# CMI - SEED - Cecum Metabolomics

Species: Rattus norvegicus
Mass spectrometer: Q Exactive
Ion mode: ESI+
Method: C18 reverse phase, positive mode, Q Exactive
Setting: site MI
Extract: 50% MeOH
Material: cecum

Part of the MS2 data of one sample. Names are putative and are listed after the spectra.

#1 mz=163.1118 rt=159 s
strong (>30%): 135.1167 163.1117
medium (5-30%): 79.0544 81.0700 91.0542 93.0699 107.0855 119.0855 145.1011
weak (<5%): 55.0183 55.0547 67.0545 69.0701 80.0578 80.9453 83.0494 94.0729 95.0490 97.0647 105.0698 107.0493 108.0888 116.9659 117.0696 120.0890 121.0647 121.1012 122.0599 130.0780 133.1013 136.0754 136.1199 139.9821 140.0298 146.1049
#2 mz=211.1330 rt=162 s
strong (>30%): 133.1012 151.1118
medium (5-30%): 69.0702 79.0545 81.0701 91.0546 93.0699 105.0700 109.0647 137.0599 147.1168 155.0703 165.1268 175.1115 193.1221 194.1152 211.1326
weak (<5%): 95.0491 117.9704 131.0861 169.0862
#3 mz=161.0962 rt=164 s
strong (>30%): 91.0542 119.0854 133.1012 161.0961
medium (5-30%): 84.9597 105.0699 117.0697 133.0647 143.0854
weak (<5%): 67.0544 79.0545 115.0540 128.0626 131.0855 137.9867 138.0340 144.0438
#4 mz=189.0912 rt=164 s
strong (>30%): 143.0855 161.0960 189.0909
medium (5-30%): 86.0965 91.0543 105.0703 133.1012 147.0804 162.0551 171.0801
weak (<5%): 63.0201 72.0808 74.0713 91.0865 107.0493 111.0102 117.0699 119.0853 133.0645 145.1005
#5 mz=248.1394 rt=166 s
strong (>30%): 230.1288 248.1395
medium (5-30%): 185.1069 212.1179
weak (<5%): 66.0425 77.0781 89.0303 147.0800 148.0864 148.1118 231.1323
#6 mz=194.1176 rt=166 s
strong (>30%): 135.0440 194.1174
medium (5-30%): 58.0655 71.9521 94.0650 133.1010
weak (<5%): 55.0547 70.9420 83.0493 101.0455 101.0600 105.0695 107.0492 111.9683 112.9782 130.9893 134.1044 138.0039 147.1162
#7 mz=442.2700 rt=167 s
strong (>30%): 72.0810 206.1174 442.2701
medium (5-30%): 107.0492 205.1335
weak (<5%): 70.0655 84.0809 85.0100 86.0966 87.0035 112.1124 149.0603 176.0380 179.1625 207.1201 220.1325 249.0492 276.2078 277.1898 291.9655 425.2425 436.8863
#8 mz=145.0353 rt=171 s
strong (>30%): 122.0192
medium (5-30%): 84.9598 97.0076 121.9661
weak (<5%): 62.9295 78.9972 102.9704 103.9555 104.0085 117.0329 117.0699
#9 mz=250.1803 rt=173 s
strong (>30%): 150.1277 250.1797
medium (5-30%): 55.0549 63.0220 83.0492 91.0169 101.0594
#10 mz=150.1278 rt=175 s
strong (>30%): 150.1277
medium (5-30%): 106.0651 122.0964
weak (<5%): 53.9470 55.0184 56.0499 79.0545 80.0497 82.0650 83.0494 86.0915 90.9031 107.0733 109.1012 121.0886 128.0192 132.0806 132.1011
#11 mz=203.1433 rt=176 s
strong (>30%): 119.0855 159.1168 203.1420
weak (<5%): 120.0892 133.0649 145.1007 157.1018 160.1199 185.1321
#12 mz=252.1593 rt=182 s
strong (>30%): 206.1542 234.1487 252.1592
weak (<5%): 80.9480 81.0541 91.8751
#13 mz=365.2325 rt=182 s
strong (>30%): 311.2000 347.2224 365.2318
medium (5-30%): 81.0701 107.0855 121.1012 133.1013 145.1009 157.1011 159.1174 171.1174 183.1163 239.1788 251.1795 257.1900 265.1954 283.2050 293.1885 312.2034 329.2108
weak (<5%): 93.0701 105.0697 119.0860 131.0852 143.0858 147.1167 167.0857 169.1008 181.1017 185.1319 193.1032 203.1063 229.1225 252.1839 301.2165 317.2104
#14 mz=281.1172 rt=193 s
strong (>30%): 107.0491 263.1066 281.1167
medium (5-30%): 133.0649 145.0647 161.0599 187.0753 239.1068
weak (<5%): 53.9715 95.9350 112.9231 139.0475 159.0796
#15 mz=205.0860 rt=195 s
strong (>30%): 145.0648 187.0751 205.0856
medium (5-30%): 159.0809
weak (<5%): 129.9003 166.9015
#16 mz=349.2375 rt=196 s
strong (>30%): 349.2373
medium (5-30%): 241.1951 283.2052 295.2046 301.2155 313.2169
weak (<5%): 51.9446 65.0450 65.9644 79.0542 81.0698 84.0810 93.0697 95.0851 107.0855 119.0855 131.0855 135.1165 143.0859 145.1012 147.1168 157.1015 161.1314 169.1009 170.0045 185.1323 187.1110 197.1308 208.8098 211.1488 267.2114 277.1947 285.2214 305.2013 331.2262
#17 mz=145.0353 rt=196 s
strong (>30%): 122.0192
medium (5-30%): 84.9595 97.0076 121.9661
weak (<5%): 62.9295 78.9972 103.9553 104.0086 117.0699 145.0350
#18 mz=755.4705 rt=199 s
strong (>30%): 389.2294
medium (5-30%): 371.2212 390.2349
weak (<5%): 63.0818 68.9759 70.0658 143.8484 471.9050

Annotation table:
1 (163.1118): Ion formula C11H15O+; adduct and structure open.
Peak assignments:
- 163.1117 C11H15O+ (precursor)
- 145.1011 C11H13+
- 135.1167 C10H15+
- 121.1012 C9H13+
- 121.0647 C8H9O+
- 119.0855 C9H11+
- 117.0696 C9H9+
- 107.0855 C8H11+
- 105.0698 C8H9+
- 97.0647 C6H9O+
- 93.0699 C7H9+
- 91.0542 C7H7+
- 81.0700 C6H9+
- 79.0544 C6H7+
- 67.0545 C5H7+
2 (211.1330): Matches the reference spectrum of Jasmonic acid. Formula C12H18O3, ion [M+H]+, structure CCC=CCC1C(=O)CCC1CC(=O)O.
Peak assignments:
- 211.1326 C12H19O3+ (precursor)
- 193.1221 C12H17O2+
- 175.1115 C12H15O+
- 169.0862 C9H13O3+
- 165.1268 C11H17O+
- 155.0703 C8H11O3+
- 151.1118 C10H15O+
- 147.1168 C11H15+
- 137.0599 C8H9O2+
- 133.1012 C10H13+
- 131.0861 C10H11+
- 109.0647 C7H9O+
- 105.0700 C8H9+
- 95.0491 C6H7O+
- 93.0699 C7H9+
- 91.0546 C7H7+
- 81.0701 C6H9+
- 79.0545 C6H7+
- 69.0702 C5H9+
3 (161.0962): Ion formula C11H13O+; adduct and structure open.
Peak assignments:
- 161.0961 C11H13O+ (precursor)
- 143.0854 C11H11+
- 133.1012 C10H13+
- 133.0647 C9H9O+
- 131.0855 C10H11+
- 119.0854 C9H11+
- 117.0697 C9H9+
- 115.0540 C9H7+
- 105.0699 C8H9+
- 91.0542 C7H7+
- 79.0545 C6H7+
- 67.0544 C5H7+
4 (189.0912): Ion formula C12H13O2+; adduct and structure open.
Peak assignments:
- 189.0909 C12H13O2+ (precursor)
- 171.0801 C12H11O+
- 161.0960 C11H13O+
- 147.0804 C10H11O+
- 143.0855 C11H11+
- 133.1012 C10H13+
- 133.0645 C9H9O+
- 117.0699 C9H9+
- 107.0493 C7H7O+
- 105.0703 C8H9+
- 91.0543 C7H7+
5 (248.1394): Likely formula C13H17N3O2 ([M+H]+, ion C13H18N3O2+).
Possible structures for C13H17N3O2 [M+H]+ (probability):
- 0.06 OC12ONC(c3ccccn3)C1N1CCC2CC1
- 0.04 5-[(3-cyano-4,6-dimethyl-2-pyridinyl)amino]pentanoic acid, Cc1cc(C)c(C#N)c(NCCCCC(=O)O)n1
- 0.90 none of these
Peak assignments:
- 248.1395 C13H18N3O2+ (precursor)
- 230.1288 C13H16N3O+
- 212.1179 C13H14N3+
- 185.1069 C12H13N2+
- 148.0864 C8H10N3+
6 (194.1176): Ion formula C11H16NO2+; adduct and structure open.
Possible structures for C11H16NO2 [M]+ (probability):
- 0.18 (4-carboxyphenyl)methyl-trimethylazanium, C[N+](C)(C)Cc1ccc(C(=O)O)cc1
- 0.04 (3-carboxyphenyl)methyl-trimethylazanium, C[N+](C)(C)Cc1cccc(C(=O)O)c1
- 0.78 none of these
Peak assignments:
- 194.1174 C11H16NO2+ (precursor)
- 135.0440 C8H7O2+
- 133.1010 C10H13+
- 107.0492 C7H7O+
- 94.0650 C6H8N+
- 58.0655 C3H8N+
7 (442.2700): Likely formula C25H35N3O4 ([M+H]+, ion C25H36N3O4+).
Possible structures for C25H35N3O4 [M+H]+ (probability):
- 0.17 NCCCCN(CCCNC(=O)CCc1ccc(O)cc1)C(=O)CCc1ccc(O)cc1 (in silico)
- 0.03 O=C(CCc1ccc(O)cc1)NCCCCNCCCNC(=O)CCc1ccc(O)cc1 (in silico)
- 0.80 none of these
Peak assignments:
- 442.2701 C25H36N3O4+ (precursor)
- 206.1174 C12H16NO2+
- 205.1335 C12H17N2O+
- 107.0492 C7H7O+
- 86.0966 C5H12N+
- 72.0810 C4H10N+
8 (145.0353): No confident match or formula.
9 (250.1803): Ion formula C15H24NO2+; adduct and structure open.
Peak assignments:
- 250.1797 C15H24NO2+ (precursor)
- 150.1277 C10H16N+
- 101.0594 C5H9O2+
- 83.0492 C5H7O+
- 63.0220 C5H3+
- 55.0549 C4H7+
10 (150.1278): Ion formula C10H16N+; adduct and structure open.
Peak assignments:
- 150.1277 C10H16N+ (precursor)
- 122.0964 C8H12N+
- 121.0886 C8H11N+•
- 109.1012 C8H13+
- 106.0651 C7H8N+
- 82.0650 C5H8N+
- 80.0497 C5H6N+
- 79.0545 C6H7+
- 56.0499 C3H6N+
11 (203.1433): Ion formula C14H19O+; adduct and structure open.
Peak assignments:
- 203.1420 C14H19O+ (precursor)
- 159.1168 C12H15+
- 119.0855 C9H11+
12 (252.1593): Likely formula C14H21NO3 ([M+H]+, ion C14H22NO3+).
Peak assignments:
- 252.1592 C14H22NO3+ (precursor)
- 234.1487 C14H20NO2+
- 206.1542 C13H20NO+
13 (365.2325): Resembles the [M+H]+ spectrum of a known compound (CC(CCC(=O)O)C1CCC2C3C(=O)C(O)C4CC(O)CCC4(C)C3CCC12C, m/z 407.2792); the precursor differs by -C3H6. Formula C21H32O5, [M+H]+. The scaffold is a hypothesis.
Peak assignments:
- 365.2318 C21H33O5+ (precursor)
- 347.2224 C21H31O4+
- 329.2108 C21H29O3+
- 311.2000 C21H27O2+
- 301.2165 C20H29O2+
- 293.1885 C21H25O+
- 265.1954 C20H25+
- 251.1795 C19H23+
- 239.1788 C18H23+
- 185.1319 C14H17+
- 183.1163 C14H15+
- 171.1174 C13H15+
- 169.1008 C13H13+
- 159.1174 C12H15+
- 157.1011 C12H13+
- 147.1167 C11H15+
- 145.1009 C11H13+
- 143.0858 C11H11+
- 133.1013 C10H13+
- 131.0852 C10H11+
- 121.1012 C9H13+
- 119.0860 C9H11+
- 107.0855 C8H11+
- 105.0697 C8H9+
- 93.0701 C7H9+
- 81.0701 C6H9+
14 (281.1172): Ion formula C18H17O3+; adduct and structure open.
Peak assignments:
- 281.1167 C18H17O3+ (precursor)
- 263.1066 C18H15O2+
- 239.1068 C16H15O2+
- 187.0753 C12H11O2+
- 161.0599 C10H9O2+
- 145.0647 C10H9O+
- 133.0649 C9H9O+
- 107.0491 C7H7O+
15 (205.0860): Ion formula C12H13O3+; adduct and structure open.
Peak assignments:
- 205.0856 C12H13O3+ (precursor)
- 187.0751 C12H11O2+
- 159.0809 C11H11O+
- 145.0648 C10H9O+
16 (349.2375): Best formula C21H32O4 as [M+H]+; not identified further.
Peak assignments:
- 349.2373 C21H33O4+ (precursor)
- 331.2262 C21H31O3+
- 313.2169 C21H29O2+
- 301.2155 C20H29O2+
- 295.2046 C21H27O+
- 285.2214 C20H29O+
- 283.2052 C20H27O+
- 277.1947 C21H25+
- 267.2114 C20H27+
- 241.1951 C18H25+
- 187.1110 C13H15O+
- 185.1323 C14H17+
- 169.1009 C13H13+
- 157.1015 C12H13+
- 147.1168 C11H15+
- 145.1012 C11H13+
- 143.0859 C11H11+
- 135.1165 C10H15+
- 131.0855 C10H11+
- 119.0855 C9H11+
- 107.0855 C8H11+
- 95.0851 C7H11+
- 93.0697 C7H9+
- 81.0698 C6H9+
- 79.0542 C6H7+
17 (145.0353): No annotation.
18 (755.4705): Ion formula C42H68NaO10+; adduct and structure open.
Peak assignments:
- 389.2294 C21H34NaO5+
